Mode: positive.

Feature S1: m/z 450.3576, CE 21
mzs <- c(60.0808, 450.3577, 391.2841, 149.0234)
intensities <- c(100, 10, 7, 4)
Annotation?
The ion is C27H48NO4+. Estimated probability 0.97. It comes off at 1061 s.
Fragment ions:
60.0808 = C3H10N+
149.0234 = C8H5O3+
391.2841 = C24H39O4+ (loss of C3H9N)
450.3577 = C27H48NO4+ precursor

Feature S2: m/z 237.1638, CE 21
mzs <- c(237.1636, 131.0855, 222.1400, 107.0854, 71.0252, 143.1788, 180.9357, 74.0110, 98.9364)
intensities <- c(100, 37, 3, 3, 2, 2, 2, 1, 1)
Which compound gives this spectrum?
The ion is C18H21+. Estimated probability 0.99. It comes off at 1063 s.
Ranked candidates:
1,1-bis(3,5-dimethylphenyl)ethanol, Cc1cc(C)cc(C(C)(O)c2cc(C)cc(C)c2)c1 as [M+H-H2O]+ (0.08)
4-[1-(3,4-dimethylphenyl)ethenyl]-1,2-dimethylbenzene, C=C(c1ccc(C)c(C)c1)c1ccc(C)c(C)c1 as [M+H]+ (0.05)
1-[1-(3,5-dimethylphenyl)ethenyl]-3,5-dimethylbenzene, C=C(c1cc(C)cc(C)c1)c1cc(C)cc(C)c1 as [M+H]+ (0.04)
1,1-bis(2,5-dimethylphenyl)ethanol, Cc1ccc(C)c(C(C)(O)c2cc(C)ccc2C)c1 as [M+H-H2O]+ (0.03)
something else (0.80)
Fragment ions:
107.0854 = C8H11+ (loss of C10H10)
131.0855 = C10H11+ (loss of C8H10)
237.1636 = C18H21+ precursor

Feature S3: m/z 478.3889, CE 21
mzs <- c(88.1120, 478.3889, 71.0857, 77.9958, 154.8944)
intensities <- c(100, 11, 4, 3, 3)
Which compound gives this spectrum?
The ion is C29H52NO4+. Estimated probability 0.91. It comes off at 1063 s.
Fragment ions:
88.1120 = C5H14N+
478.3889 = C29H52NO4+ precursor

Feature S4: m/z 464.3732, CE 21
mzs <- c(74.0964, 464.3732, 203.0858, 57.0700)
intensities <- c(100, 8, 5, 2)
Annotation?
Best ion formula, uncertain: C28H50NO4+. Estimated probability 0.78. It comes off at 1064 s.
Fragment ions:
74.0964 = C4H12N+
464.3732 = C28H50NO4+ precursor

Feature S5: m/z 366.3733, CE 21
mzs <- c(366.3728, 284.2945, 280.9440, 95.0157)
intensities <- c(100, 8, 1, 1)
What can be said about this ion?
The ion is C24H48NO+. Estimated probability 0.96. It comes off at 1065 s.
Ranked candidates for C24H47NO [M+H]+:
N-cyclohexyloctadecanamide, CCCCCCCCCCCCCCCCCC(=O)NC1CCCCC1 (0.14)
something else (0.86)
Fragment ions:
284.2945 = C18H38NO+ (loss of C6H10)
366.3728 = C24H48NO+ precursor

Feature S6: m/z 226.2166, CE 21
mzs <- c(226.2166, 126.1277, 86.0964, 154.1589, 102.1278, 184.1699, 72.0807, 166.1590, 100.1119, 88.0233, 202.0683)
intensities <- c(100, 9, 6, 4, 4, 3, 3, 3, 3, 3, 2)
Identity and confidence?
Best ion formula, uncertain: C14H28NO+. Estimated probability 0.84. It comes off at 1065 s.
Fragment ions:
72.0807 = C4H10N+ (loss of C10H18O)
86.0964 = C5H12N+ (loss of C9H16O)
100.1119 = C6H14N+ (loss of C8H14O)
102.1278 = C6H16N+ (loss of C8H12O)
126.1277 = C8H16N+ (loss of C6H12O)
154.1589 = C10H20N+ (loss of C4H8O)
166.1590 = C11H20N+ (loss of C3H8O)
184.1699 = C11H22NO+ (loss of C3H6)
226.2166 = C14H28NO+ precursor

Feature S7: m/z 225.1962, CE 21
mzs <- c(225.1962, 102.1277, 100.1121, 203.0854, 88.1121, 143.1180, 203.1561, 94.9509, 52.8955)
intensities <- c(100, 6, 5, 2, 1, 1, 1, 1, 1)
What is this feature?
C13H24N2O, seen as [M+H]+; assigned to Dicyclohexylurea, O=C(NC1CCCCC1)NC1CCCCC1. Estimated probability 0.91. It comes off at 1065 s.
Ranked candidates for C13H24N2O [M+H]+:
Dicyclohexylurea, O=C(NC1CCCCC1)NC1CCCCC1 (0.91)
something else (0.09)
Fragment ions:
88.1121 = C5H14N+ (loss of C8H11NO)
100.1121 = C6H14N+ from *NC1CCCCC1
102.1277 = C6H16N+ (loss of C7H9NO)
143.1180 = C7H15N2O+ from *NC(=O)NC1CCCCC1
225.1962 = C13H25N2O+ precursor

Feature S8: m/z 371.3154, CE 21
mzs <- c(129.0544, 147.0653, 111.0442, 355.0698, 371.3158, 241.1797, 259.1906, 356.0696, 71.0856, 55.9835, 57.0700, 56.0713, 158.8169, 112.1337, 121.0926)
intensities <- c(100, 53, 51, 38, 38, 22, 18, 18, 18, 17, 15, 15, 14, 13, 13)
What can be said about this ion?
Tentative: Di(2-ethylhexyl) adipate (C22H42O4, [M+H]+), CCCCC(CC)COC(=O)CCCCC(=O)OCC(CC)CCCC, or a close isomer. It comes off at 1067 s.
Fragment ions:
57.0700 = C4H9+
71.0856 = C5H11+
111.0442 = C6H7O2+
129.0544 = C6H9O3+
147.0653 = C6H11O4+
241.1797 = C14H25O3+ (loss of C8H18O)
259.1906 = C14H27O4+ (loss of C8H16)
371.3158 = C22H43O4+ precursor

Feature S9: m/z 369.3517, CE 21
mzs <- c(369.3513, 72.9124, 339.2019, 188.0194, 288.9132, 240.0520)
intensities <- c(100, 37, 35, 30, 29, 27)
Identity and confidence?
No annotation. It comes off at 1067 s.

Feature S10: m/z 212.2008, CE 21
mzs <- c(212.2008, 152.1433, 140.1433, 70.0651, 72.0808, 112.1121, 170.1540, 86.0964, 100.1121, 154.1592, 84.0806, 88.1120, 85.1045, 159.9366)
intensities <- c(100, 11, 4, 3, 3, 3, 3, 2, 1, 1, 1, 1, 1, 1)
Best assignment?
The ion is C13H26NO+. Estimated probability 0.99. It comes off at 1067 s.
Fragment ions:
70.0651 = C4H8N+ (loss of C9H18O)
72.0808 = C4H10N+ (loss of C9H16O)
84.0806 = C5H10N+ (loss of C8H16O)
86.0964 = C5H12N+ (loss of C8H14O)
88.1120 = C5H14N+ (loss of C8H12O)
100.1121 = C6H14N+ (loss of C7H12O)
112.1121 = C7H14N+ (loss of C6H12O)
140.1433 = C9H18N+ (loss of C4H8O)
152.1433 = C10H18N+ (loss of C3H8O)
154.1592 = C10H20N+ (loss of C3H6O)
170.1540 = C10H20NO+ (loss of C3H6)
212.2008 = C13H26NO+ precursor

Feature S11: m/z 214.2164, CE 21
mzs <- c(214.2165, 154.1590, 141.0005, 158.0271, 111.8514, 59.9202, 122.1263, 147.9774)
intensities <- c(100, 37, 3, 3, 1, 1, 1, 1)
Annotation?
Ion C13H28NO+, likely [M+H]+ of C13H27NO; structure open. Estimated probability 0.94. It comes off at 1067 s.
Fragment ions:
154.1590 = C10H20N+ (loss of C3H8O)
214.2165 = C13H28NO+ precursor

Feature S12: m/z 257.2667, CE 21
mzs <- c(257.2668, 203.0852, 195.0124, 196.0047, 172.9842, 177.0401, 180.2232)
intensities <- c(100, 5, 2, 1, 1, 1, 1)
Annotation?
Not annotated. It comes off at 1068 s.

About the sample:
Organism: Homo sapiens; human cytomegalovirus
Instrument: Thermo Orbitrap Exploris 240
Preparation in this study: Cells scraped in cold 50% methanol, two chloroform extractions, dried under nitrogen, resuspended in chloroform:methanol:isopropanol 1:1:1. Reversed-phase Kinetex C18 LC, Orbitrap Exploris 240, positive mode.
Sample: time: 72 hours post infection; method: positive mode, reversed phase C18; strain: primary human foreskin fibroblasts (HFF); material: cultured primary fibroblast cells; treatment: HCMV infection with phosphonoacetic acid; dose: 100 ug/mL
Dataset: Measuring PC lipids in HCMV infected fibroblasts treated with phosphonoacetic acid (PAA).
